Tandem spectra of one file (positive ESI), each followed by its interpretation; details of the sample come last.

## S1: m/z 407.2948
++++ above 70% of base peak: 187.1474 [C14H19+], 407.2923 [precursor]
+++ 30-70%: 119.0855 [C9H11+], 145.1012 [C11H13+], 147.1165 [C11H15+], 159.1166 [C12H15+], 173.1322 [C13H17+], 199.1480 [C15H19+], 201.1631 [C15H21+], 353.2476 [C24H33O2+ (loss of C4H6)]
++ 10-30%: 81.0700 [C6H9+], 95.0856 [C7H11+], 105.0697 [C8H9+], 107.0853 [C8H11+], 121.1010 [C9H13+], 131.0851 [C10H11+], 133.1010 [C10H13+], 157.1016 [C12H13+], 161.1321 [C12H17+], 171.1164 [C13H15+], 175.1478 [C13H19+], 185.1326 [C14H17+], 213.1639 [C16H21+ (loss of C12H18O2)], 371.2578, 389.2820 [C28H37O+ (loss of H2O)]
+ below 10%: 93.0697 [C7H9+], 197.1314 [C15H17+], 209.1327 [C16H17+ (loss of C12H22O2)]
Annotation: Level 4: C28H38O2 | [M+H]+. Elutes at 4.7 min.

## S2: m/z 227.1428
++++ above 70% of base peak: 227.1431 [precursor]
+++ 30-70%: 209.1319 [C16H17+ (loss of H2O)]
++ 10-30%: 157.1008 [C12H13+ (loss of C4H6O)], 183.1168 [C14H15+ (loss of C2H4O)], 194.1081 [C15H14+•], 199.1477 [C15H19+ (loss of CO)]
+ below 10%: 51.9935, 57.0340 [C3H5O+ (loss of C13H14)], 90.0903, 97.1010 [C7H13+ (loss of C9H6O)], 127.0376, 155.0851 [C12H11+ (loss of C4H8O)], 171.1167 [C13H15+ (loss of C3H4O)], 185.0969, 185.1318 [C14H17+ (loss of C2H2O)], 221.1278
Annotation: Composition C16H19O+; not identified further. Estimated probability 1.00. Elutes at 4.6 min.

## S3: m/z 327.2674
++++ above 70% of base peak: 327.2675 [precursor]
+++ 30-70%: 56.9652, 309.2568 [C23H33+ (loss of H2O)]
++ 10-30%: 81.0698 [C6H9+], 95.0854 [C7H11+], 135.1167 [C10H15+ (loss of C13H20O)], 159.1170 [C12H15+ (loss of C11H20O)], 161.1322 [C12H17+ (loss of C11H18O)], 213.1630 [C16H21+ (loss of C7H14O)]
+ below 10%: 107.0855 [C8H11+], 109.1010 [C8H13+], 111.0801 [C7H11O+], 119.0860 [C9H11+], 120.9410, 123.0806 [C8H11O+], 133.1013 [C10H13+ (loss of C13H22O)], 147.1165 [C11H15+ (loss of C12H20O)], 163.1474 [C12H19+ (loss of C11H16O)], 169.0888, 185.1321 [C14H17+ (loss of C9H18O)], 187.1478 [C14H19+ (loss of C9H16O)], 199.1470 [C15H19+ (loss of C8H16O)], 221.0204, 228.8542, 241.7752
Annotation: Composition C23H35O+; not identified further. Likely class: Steroids and steroid derivatives. Estimated probability 0.99. Elutes at 4.7 min.
Structure candidates for C23H34O [M+H]+, most likely first: C#CC(C)C1CCC2C3CC=C4CC(O)CCC4(C)C3CCC12C, p=0.14 | C=C1C=CCC23CCC4C(CCC5CC(O)CCC54C)C2CCC13, p=0.10 | C#CC1(C(C)=O)CCC2C3CCC4CCCCC4(C)C3CCC21C, p=0.08 | CC#CC1(C)CCC2C3CCC4CC(=O)CCC4(C)C3CCC21C, p=0.06 | CC(=O)C1=C(C)CC2C3CC=C4CC(C)CCC4(C)C3CCC12C, p=0.04 | other, p=0.58

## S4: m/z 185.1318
++++ above 70% of base peak: 185.1320 [precursor]
+++ 30-70%: 143.0851 [C11H11+ (loss of C3H6)]
++ 10-30%: 84.9596, 157.1010 [C12H13+ (loss of C2H4)]
+ below 10%: 55.0546 [C4H7+ (loss of C10H10)], 89.0342, 104.9350, 105.0695 [C8H9+ (loss of C6H8)], 129.0694 [C10H9+ (loss of C4H8)], 142.0768, 170.1087 [C13H14+•]
Annotation: Composition C14H17+; not identified further. Estimated probability 1.00. Elutes at 4.7 min.

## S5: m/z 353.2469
++++ above 70% of base peak: 353.2477 [precursor]
+++ 30-70%: 243.1376 [C16H19O2+ (loss of C8H14)], 307.2409 [C23H31+ (loss of CH2O2)]
++ 10-30%: 81.0699 [C6H9+], 95.0852 [C7H11+], 143.0853 [C11H11+], 145.1009 [C11H13+], 147.1165 [C11H15+], 159.1167 [C12H15+ (loss of C12H18O2)], 197.1320 [C15H17+ (loss of C9H16O2)], 199.1477 [C15H19+ (loss of C9H14O2)], 225.1632 [C17H21+ (loss of C7H12O2)], 235.1476 [C18H19+ (loss of C6H14O2)], 244.1408, 253.1576 [C18H21O+ (loss of C6H12O)], 271.1686 [C18H23O2+ (loss of C6H10)], 308.2443, 317.2258 [C24H29+ (loss of 2 H2O)], 335.2360 [C24H31O+ (loss of H2O)], 336.2397
+ below 10%: 83.0856 [C6H11+], 157.1008 [C12H13+ (loss of C12H20O2)], 209.1322 [C16H17+ (loss of C8H16O2)], 213.1639 [C16H21+ (loss of C8H12O2)], 227.1422 [C16H19O+ (loss of C8H14O)], 245.1534 [C16H21O2+ (loss of C8H12)], 272.1717, 285.1834 [C19H25O2+ (loss of C5H8)]
Annotation: Composition C24H33O2+; not identified further. Estimated probability 1.00. Possibly an in-source product of S1. Elutes at 4.6 min.

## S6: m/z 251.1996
++++ above 70% of base peak: 81.0699 [C6H9+ (loss of C10H18O2)], 95.0853 [C7H11+ (loss of C9H16O2)], 109.1010 [C8H13+ (loss of C8H14O2)], 251.2007 [precursor]
+++ 30-70%: 67.0545 [C5H7+ (loss of C11H20O2)]
++ 10-30%: 55.0546 [C4H7+ (loss of C12H20O2)], 69.0701 [C5H9+ (loss of C11H18O2)], 79.0542 [C6H7+ (loss of C10H20O2)], 83.0853 [C6H11+ (loss of C10H16O2)], 93.0698 [C7H9+ (loss of C9H18O2)], 97.1010 [C7H13+ (loss of C9H14O2)], 105.0699 [C8H9+ (loss of C8H18O2)], 107.0851 [C8H11+ (loss of C8H16O2)], 119.0856 [C9H11+ (loss of C7H16O2)], 121.1013 [C9H13+ (loss of C7H14O2)], 123.1164 [C9H15+ (loss of C7H12O2)], 133.1008 [C10H13+ (loss of C6H14O2)], 135.1166 [C10H15+ (loss of C6H12O2)], 145.1008, 159.1168, 215.1790 [C16H23+ (loss of 2 H2O)], 233.1888 [C16H25O+ (loss of H2O)]
+ below 10%: 131.0858 [C10H11+ (loss of C6H16O2)], 137.0960 [C9H13O+ (loss of C7H14O)], 147.1168 [C11H15+ (loss of C5H12O2)], 149.1325 [C11H17+ (loss of C5H10O2)], 187.1062, 187.1478 [C14H19+ (loss of C2H8O2)]
Annotation: Composition C16H27O2+; not identified further. Likely class: Fatty Acyls. Estimated probability 1.00. Elutes at 4.7 min.

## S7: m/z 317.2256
++++ above 70% of base peak: 317.2256 [precursor]
+++ 30-70%: 209.1320 [C16H17+ (loss of C8H12)]
+ below 10%: 58.9464, 95.0852 [C7H11+], 107.0844 [C8H11+], 119.0858 [C9H11+ (loss of C15H18)], 131.8965, 235.1483 [C18H19+ (loss of C6H10)], 263.1791 [C20H23+ (loss of C4H6)]
Annotation: Ion formula probably C24H29+. Estimated probability 0.83. Elutes at 4.6 min.

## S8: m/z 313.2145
++++ above 70% of base peak: 119.0854 [C9H11+ (loss of C12H18O2)], 133.1008 [C10H13+ (loss of C11H16O2)], 313.2150 [precursor]
+++ 30-70%: 157.1011 [C12H13+ (loss of C9H16O2)], 171.1164 [C13H15+ (loss of C8H14O2)]
++ 10-30%: 81.0700 [C6H9+], 95.0851 [C7H11+], 109.1007 [C8H13+], 145.1008 [C11H13+ (loss of C10H16O2)], 159.1166 [C12H15+ (loss of C9H14O2)], 185.1323 [C14H17+ (loss of C7H12O2)], 199.1480 [C15H19+ (loss of C6H10O2)]
+ below 10%: 69.0704 [C5H9+], 85.0649 [C5H9O+], 102.9319, 105.0699 [C8H9+], 107.0854 [C8H11+], 121.1011 [C9H13+ (loss of C12H16O2)], 135.1161 [C10H15+ (loss of C11H14O2)], 147.1162 [C11H15+ (loss of C10H14O2)], 161.1327 [C12H17+ (loss of C9H12O2)], 164.1947, 173.1314 [C13H17+ (loss of C8H12O2)], 183.1171 [C14H15+ (loss of C7H14O2)], 213.1633 [C16H21+ (loss of C5H8O2)]
Annotation: Composition C21H29O2+; not identified further. Estimated probability 0.95. Elutes at 4.7 min.

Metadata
Species: Mus musculus
Instrument: Q Exactive
Material: stool
Strain: C57BL/6N
Sleep: ad libitum
Treatment: MV
Time: necropsy
Latitude and longitude as deposited: 42.06 N, 87.67 W
Method: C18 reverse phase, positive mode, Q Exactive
Extract: methanol-water (1:1)
Project: ONR Primary - Stool
MassIVE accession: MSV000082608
